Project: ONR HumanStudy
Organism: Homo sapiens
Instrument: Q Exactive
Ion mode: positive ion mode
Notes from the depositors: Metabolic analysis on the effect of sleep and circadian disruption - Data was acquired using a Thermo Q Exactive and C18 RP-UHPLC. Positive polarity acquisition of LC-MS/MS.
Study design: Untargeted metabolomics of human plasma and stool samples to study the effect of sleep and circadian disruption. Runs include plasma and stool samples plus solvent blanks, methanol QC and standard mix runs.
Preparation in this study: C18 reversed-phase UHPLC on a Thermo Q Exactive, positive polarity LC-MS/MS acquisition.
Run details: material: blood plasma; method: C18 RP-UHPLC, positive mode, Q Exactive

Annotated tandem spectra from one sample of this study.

Scan(title=1, precursorCharge="1+", pepmass=244.1904, rtSeconds=146, mzs=[67.055, 81.071, 84.081, 84.960, 86.097, 87.045, 95.086, 98.874, 101.060, 102.056, 102.091, 103.095, 107.087, 109.066, 109.103, 118.943, 123.082, 123.118, 130.086, 131.090, 149.098, 160.816, 162.008, 163.003, 167.109, 169.088, 171.085, 172.098, 176.973, 198.187, 200.113, 200.130, 204.930, 228.126, 244.194], intensities=[13, 12, 356, 17, 68, 22, 21, 13, 24, 50, 426, 27, 22, 27, 12, 11, 53, 15, 999, 92, 14, 16, 15, 24, 22, 76, 21, 24, 16, 27, 58, 19, 28, 26, 58], ann=["", "", "C5H10N+", "", "C5H12N+", "", "", "", "", "C4H8NO2+", "C5H12NO+", "", "", "", "", "", "", "", "C6H12NO2+", "", "", "", "", "", "", "", "", "", "", "", "", "", "", "", ""])
Result: Likely formula C13H25NO3 ([M+H]+, ion C13H26NO3+). Likely class: Carboxylic acids and derivatives. Confidence 0.78.

Scan(title=2, precursorCharge="1+", pepmass=608.3859, rtSeconds=150, mzs=[70.066, 87.045, 89.060, 103.052, 133.086, 177.113, 184.075, 324.261, 452.966], intensities=[34, 87, 999, 35, 467, 110, 90, 41, 39], ann=["", "C4H7O2+", "C4H9O2+ (piece *CCOCCO)", "", "C6H13O3+ (piece *CCOCCOCCO)", "C8H17O4+ (piece *CCOCCOCCOCCO)", "C12H10NO+", "", ""])
Result: HO-PEG13-OH, OCCOCCOCCOCCOCCOCCOCCOCCOCCOCCOCCOCCOCCO; C26H54O14, [M+NH4]+. No standard was run. Likely class: Organooxygen compounds. Confidence 0.96.
Candidates for C26H54O14 [M+NH4]+, with the chance of each: HO-PEG13-OH, OCCOCCOCCOCCOCCOCCOCCOCCOCCOCCOCCOCCOCCO 0.96; something else 0.04

Scan(title=3, precursorCharge="1+", pepmass=299.1479, rtSeconds=152, mzs=[55.055, 57.034, 61.029, 69.034, 69.070, 70.037, 71.050, 81.034, 81.070, 83.049, 85.028, 87.045, 89.060, 95.086, 99.045, 102.092, 103.039, 107.085, 111.044, 112.101, 119.086, 123.118, 128.955, 129.054, 135.080, 136.085, 147.066, 165.078, 193.141, 202.108, 226.077, 241.100, 248.963, 255.117, 282.112, 283.112], intensities=[37, 45, 39, 859, 45, 42, 59, 63, 119, 311, 241, 67, 43, 58, 36, 158, 61, 443, 260, 36, 46, 164, 35, 473, 999, 69, 234, 131, 75, 70, 57, 212, 39, 153, 40, 130], ann=["", "C3H5O+", "", "C4H5O+", "C5H9+", "", "C4H7O+", "C5H5O+", "C6H9+", "C5H7O+", "C4H5O2+", "C4H7O2+", "C4H9O2+", "C7H11+", "", "", "C4H7O3+", "C8H11+", "C6H7O2+", "", "C9H11+", "", "", "C6H9O3+", "C9H11O+", "", "C6H11O4+", "", "", "", "", "", "", "", "", ""])
Result: Likely formula C15H22O6 ([M+H]+, ion C15H23O6+). Confidence 0.95.
Candidates for C15H22O6 [M+H]+, with the chance of each: Cc1ccc(C2OCC(O)C(C(O)C(O)CO)O2)cc1C 0.14; Cc1ccc(C2OC(CO)C(O)C(C(O)CO)O2)cc1C 0.11; Cc1ccc(C2OCC(O)C(C(O)C(O)CO)O2)c(C)c1 0.05; something else 0.70

Scan(title=4, precursorCharge="1+", pepmass=330.2277, rtSeconds=158, mzs=[52.914, 57.942, 60.081, 67.055, 81.070, 85.028, 95.086, 109.102, 123.118, 227.849, 231.068, 245.118, 253.147, 265.907, 287.057, 330.227], intensities=[35, 41, 43, 51, 92, 999, 52, 51, 243, 53, 50, 50, 76, 66, 72, 494], ann=["", "", "C3H10N+", "C5H7+", "C6H9+", "C4H5O2+", "C7H11+", "C8H13+", "", "", "", "", "", "", "", "C17H32NO5+ precursor"])
Result: Lipid: CAR 10:1;O (C17H31NO5, [M+H]+). Only the carbons, unsaturation and extra oxygens of the chain are known.

Scan(title=5, precursorCharge="1+", pepmass=286.2008, rtSeconds=160, mzs=[55.055, 60.081, 85.028, 86.032, 97.101, 125.096, 144.102, 227.127, 228.131, 286.200], intensities=[14, 109, 999, 50, 54, 24, 21, 121, 19, 393], ann=["", "C3H10N+", "C4H5O2+", "", "C7H13+", "", "", "C12H19O4+ loss of C3H9N", "", "C15H28NO4+ precursor"])
Result: The ion is C15H28NO4+. Likely class: Fatty Acyls. Confidence 1.00.

Scan(title=6, precursorCharge="1+", pepmass=504.2079, rtSeconds=162, mzs=[86.097, 153.057, 197.081, 198.087, 293.137, 464.468], intensities=[28, 59, 999, 148, 219, 39], ann=["", "", "C10H13O4+", "C10H14O4+•", "C16H21O5+", ""])
Result: Likely formula C22H30O12 ([M+NH4]+, ion C22H34NO12+). Confidence 0.98.

Scan(title=7, precursorCharge="1+", pepmass=205.1311, rtSeconds=168, mzs=[60.045, 115.964, 128.951, 178.120, 179.124, 196.131, 205.131], intensities=[15, 16, 8, 719, 90, 21, 999], ann=["", "", "", "C9H17NNaO+ loss of HCN", "", "", "C10H18N2NaO+ precursor"])
Result: The ion is C10H18N2NaO+. Confidence 0.94.

Scan(title=8, precursorCharge="1+", pepmass=387.2731, rtSeconds=168, mzs=[178.120, 205.131, 206.134], intensities=[141, 999, 123], ann=["C9H17NNaO+", "C10H18N2NaO+", ""])
Result: The ion is C20H36N4NaO2+. Confidence 0.98.

Scan(title=9, precursorCharge="1+", pepmass=601.2654, rtSeconds=169, mzs=[82.042, 202.109, 204.962, 224.107, 225.105, 227.121, 241.137, 255.087, 255.112, 256.116, 257.130, 266.118, 267.116, 283.106, 284.132, 285.122, 286.131, 299.138, 300.149, 301.122, 301.158, 302.125, 302.162, 319.148, 351.135, 393.150, 411.162, 601.273], intensities=[18, 49, 26, 161, 46, 103, 37, 56, 999, 160, 32, 23, 104, 152, 84, 382, 101, 229, 93, 682, 374, 105, 91, 22, 26, 27, 31, 81], ann=["", "", "", "C15H14NO+", "", "", "", "", "C15H15N2O2+", "", "", "", "C21H15+", "C16H15N2O3+", "", "C16H17N2O3+", "C16H18N2O3+•", "C17H19N2O3+", "C20H18N3+", "C21H17O2+", "C22H21O+", "", "", "", "", "", "", ""])
Result: Likely formula C33H36N4O7 ([M+H]+, ion C33H37N4O7+). Likely class: Tetrapyrroles and derivatives. Confidence 0.97.

Scan(title=10, precursorCharge="1+", pepmass=309.2263, rtSeconds=171, mzs=[57.034, 59.050, 60.053, 81.071, 85.029, 95.086, 99.081, 108.045, 117.091, 123.043, 123.118, 123.984, 135.119, 156.013, 156.078, 163.075, 202.111, 251.129, 286.925], intensities=[42, 999, 20, 37, 50, 26, 22, 27, 176, 47, 38, 23, 26, 111, 94, 40, 44, 43, 130], ann=["C3H5O+", "C3H7O+", "", "", "", "", "C6H11O+", "", "C6H13O2+", "", "", "", "", "", "", "", "", "", ""])
Result: [M+H]+ of C15H32O6. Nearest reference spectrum PPG (5), CC(O)COC(C)COC(C)COC(C)COC(C)CO; the fit is partial, so an isomer is as likely. Compound class: Organic oxygen compounds / Organooxygen compounds.

Scan(title=11, precursorCharge="1+", pepmass=311.0803, rtSeconds=176, mzs=[65.039, 68.050, 85.028, 86.032, 92.049, 93.057, 108.044, 109.048, 110.060, 121.101, 127.050, 154.061, 155.069, 156.011, 156.077, 157.015, 157.049, 157.081, 158.006, 173.058, 218.023, 219.026, 230.079, 236.033, 245.103, 246.106, 311.080], intensities=[15, 36, 108, 12, 174, 10, 456, 36, 38, 10, 32, 43, 67, 806, 951, 62, 12, 63, 27, 42, 132, 17, 37, 16, 225, 32, 999], ann=["C5H5+", "", "", "", "C6H6N+", "", "C6H6NO+", "", "C6H8NO+", "", "C5H7N2O2+", "C6H8N3O2+", "", "C6H6NO2S+", "C6H10N3O2+", "", "", "", "", "", "C6H8N3O4S+ loss of C6H7N", "", "", "", "C12H13N4O2+ loss of H2O2S", "", "C12H15N4O4S+ precursor"])
Result: C12H14N4O4S, seen as [M+H]+. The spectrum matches Sulfadimethoxine, COc1cc(NS(=O)(=O)c2ccc(N)cc2)nc(OC)n1 (MSI level 2). Alternative with the same formula: Sulfadoxine (COc1ncnc(NS(=O)(=O)c2ccc(N)cc2)c1OC). Belongs to Benzene and substituted derivatives.

Scan(title=12, precursorCharge="1+", pepmass=464.1900, rtSeconds=187, mzs=[50.025, 69.064, 107.936, 124.088, 137.061, 169.881, 171.207, 203.071, 230.198, 288.158, 289.164], intensities=[42, 49, 60, 92, 194, 60, 59, 613, 61, 999, 100], ann=["", "", "", "", "", "", "", "C12H11O3+", "", "C17H22NO3+", ""])
Result: Likely formula C23H29NO9 ([M+H]+, ion C23H30NO9+). Likely class: Organooxygen compounds. Confidence 0.95.
Candidates for C23H29NO9 [M+H]+, with the chance of each: COc1cc(C=CC=CC(=O)N2CCCCC2)ccc1OC1OC(C(=O)O)C(O)C(O)C1O (in silico) 0.21; COc1ccc(C=CC=CC(=O)N2CCCCC2)cc1OC1OC(C(=O)O)C(O)C(O)C1O (in silico) 0.03; something else 0.76

Scan(title=13, precursorCharge="1+", pepmass=332.2069, rtSeconds=189, mzs=[55.055, 56.050, 58.066, 60.081, 81.071, 85.028, 85.066, 86.032, 95.086, 118.086, 119.091, 123.117, 124.112, 125.117, 127.076, 143.095, 144.103, 145.051, 153.129, 161.072, 174.093, 190.088, 200.167, 202.109, 205.099, 215.120, 216.104, 241.101, 256.154, 257.160, 287.143, 291.135, 297.124, 308.871, 315.133, 332.211], intensities=[23, 285, 24, 60, 69, 550, 24, 24, 31, 999, 75, 161, 844, 68, 25, 24, 38, 66, 34, 25, 57, 34, 21, 32, 53, 36, 27, 29, 246, 25, 74, 23, 25, 23, 170, 467], ann=["", "C3H6N+", "", "C3H10N+", "C6H9+", "C4H5O2+", "", "", "", "C5H12NO2+", "", "C9H15+", "C8H14N+", "", "", "", "", "", "", "", "", "", "", "", "", "", "", "", "C13H22NO4+ loss of C3H8O2", "", "", "", "", "", "", ""])
Result: CAR 9:1;O2, C16H29NO6, [M+H]+; acylcarnitine by its class-specific fragments.

Scan(title=14, precursorCharge="1+", pepmass=332.2440, rtSeconds=191, mzs=[56.050, 57.070, 60.082, 85.028, 104.108, 118.086, 123.118, 124.112, 132.901, 133.102, 144.046, 144.103, 145.051, 161.072, 190.089, 202.112, 205.100, 215.120, 256.157, 269.130, 280.267, 315.136, 332.248], intensities=[131, 44, 54, 999, 43, 713, 195, 564, 46, 55, 50, 163, 69, 49, 56, 70, 90, 46, 88, 76, 48, 90, 662], ann=["C3H6N+", "C4H9+", "C3H10N+", "C4H5O2+", "C5H14NO+", "C5H12NO2+", "", "C8H14N+", "", "C10H13+", "", "", "", "", "", "", "", "", "", "", "", "", ""])
Result: CAR 10:0;O, C17H33NO5, [M+H]+; acylcarnitine by its class-specific fragments.

Scan(title=15, precursorCharge="1+", pepmass=363.2169, rtSeconds=193, mzs=[57.071, 81.071, 97.065, 107.087, 109.065, 119.087, 121.065, 122.069, 123.080, 131.087, 135.081, 145.103, 147.082, 147.117, 157.103, 159.117, 163.114, 169.103, 171.119, 173.099, 187.112, 201.130, 209.135, 225.131, 241.159, 249.167, 267.174, 268.184, 269.194, 281.194, 297.189, 309.183, 327.194, 328.203, 345.213, 363.216], intensities=[72, 78, 243, 69, 110, 72, 928, 76, 132, 66, 109, 121, 78, 121, 77, 92, 82, 89, 74, 87, 110, 66, 66, 83, 96, 67, 237, 65, 136, 66, 95, 197, 279, 84, 130, 999], ann=["", "C6H9+", "C6H9O+", "", "C7H9O+", "", "C8H9O+", "", "C8H11O+", "", "C9H11O+", "", "", "C11H15+", "", "C12H15+", "", "", "", "", "C13H15O+", "", "", "", "C17H21O+", "", "C19H23O+ loss of C2H8O4", "", "", "", "", "C21H25O2+ loss of 3 H2O", "C21H27O3+ loss of 2 H2O", "", "", "C21H31O5+ precursor"])
Result: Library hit: Hydrocortisone; C21H30O5; [M+H]+; CC12CCC(=O)C=C1CCC1C2C(O)CC2(C)C1CCC2(O)C(=O)CO. Belongs to Steroids and steroid derivatives.

Scan(title=16, precursorCharge="1+", pepmass=211.0967, rtSeconds=193, mzs=[69.071, 71.086, 79.055, 81.070, 83.022, 83.050, 84.960, 88.077, 88.953, 91.054, 95.050, 95.086, 97.065, 105.071, 107.086, 109.102, 121.102, 123.117, 135.082, 135.118, 137.098, 143.997, 147.992, 150.069, 151.041, 151.075, 151.114, 152.081, 165.091, 166.095, 166.124, 179.109, 193.086, 194.090, 195.140, 211.098], intensities=[57, 20, 24, 25, 25, 21, 26, 57, 113, 107, 89, 30, 21, 55, 23, 67, 23, 180, 66, 28, 99, 23, 61, 24, 21, 850, 74, 78, 999, 114, 28, 72, 776, 125, 26, 46], ann=["C5H9+", "", "", "", "", "", "", "", "", "C7H7+", "C6H7O+", "", "", "C8H9+", "", "", "", "C9H15+ loss of C2O4", "", "", "", "", "", "", "", "C9H11O2+ loss of C2H4O2", "", "", "C10H13O2+ loss of CH2O2", "", "", "", "C11H13O3+ loss of H2O", "", "", "C11H15O4+ precursor"])
Result: Likely formula C11H14O4 ([M+H]+, ion C11H15O4+). Likely class: Phenylpropanoic acids. Confidence 0.98.
Candidates for C11H14O4 [M+H]+, with the chance of each: 3-(3,5-dimethoxyphenyl)propanoic acid, COc1cc(CCC(=O)O)cc(OC)c1 0.41; something else 0.59

Scan(title=17, precursorCharge="1+", pepmass=230.1750, rtSeconds=196, mzs=[67.055, 69.071, 81.070, 83.086, 85.065, 86.061, 87.044, 93.071, 95.086, 97.065, 107.086, 109.102, 111.082, 119.086, 121.101, 128.145, 135.118, 137.096, 149.132, 150.137, 153.128, 159.118, 166.161, 167.144, 172.099, 174.129, 177.128, 178.133, 184.172, 195.138, 196.144, 212.164, 213.151, 213.171, 214.146, 215.113], intensities=[36, 91, 51, 129, 31, 55, 270, 113, 137, 54, 46, 156, 109, 41, 285, 92, 48, 386, 410, 45, 32, 44, 224, 76, 97, 41, 344, 58, 42, 999, 155, 799, 148, 150, 37, 116], ann=["", "C5H9+", "C6H9+", "C6H11+", "", "C4H8NO+", "C4H7O2+", "C7H9+", "C7H11+", "C6H9O+", "C8H11+", "C8H13+", "", "C9H11+", "C9H13+", "", "C10H15+ loss of C2H9NO3", "C9H13O+ loss of C3H11NO2", "C11H17+ loss of CH7NO3", "", "", "", "", "C11H19O+ loss of CH5NO2", "", "", "C12H17O+ loss of 2 H2O + NH3", "", "", "C12H19O2+ loss of H2O + NH3", "", "C12H22NO2+ loss of H2O", "", "", "", ""])
Result: The ion is C12H24NO3+. Confidence 1.00.

Scan(title=18, precursorCharge="1+", pepmass=466.3168, rtSeconds=198, mzs=[76.039, 81.070, 89.060, 105.071, 107.086, 121.103, 133.087, 133.102, 135.081, 135.118, 158.083, 159.119, 161.134, 171.119, 177.114, 199.152, 209.119, 209.136, 211.150, 213.167, 223.150, 227.143, 227.181, 237.166, 253.199, 263.182, 295.208, 319.242, 320.250, 337.215, 337.251, 338.256, 412.285, 413.287, 430.295, 431.305], intensities=[567, 107, 500, 70, 72, 67, 199, 70, 72, 68, 249, 245, 177, 64, 65, 252, 157, 231, 87, 192, 64, 373, 122, 77, 70, 66, 65, 556, 172, 81, 741, 348, 999, 445, 292, 213], ann=["C2H6NO2+", "C6H9+", "", "C8H9+", "C8H11+", "", "", "", "", "", "", "", "", "", "", "", "", "", "", "", "", "C16H19O+", "C17H23+", "", "", "", "", "C24H31+", "", "", "C24H33O+", "", "C26H38NO3+ loss of 3 H2O", "", "C26H40NO4+ loss of 2 H2O", ""])
Result: [M+H]+ of C26H43NO6. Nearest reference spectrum glycocholic acid, CC(CCC(=O)NCC(=O)O)C1CCC2C3C(O)CC4CC(O)CCC4(C)C3CC(O)C12C; the fit is partial, so an isomer is as likely. Belongs to Steroids and steroid derivatives.
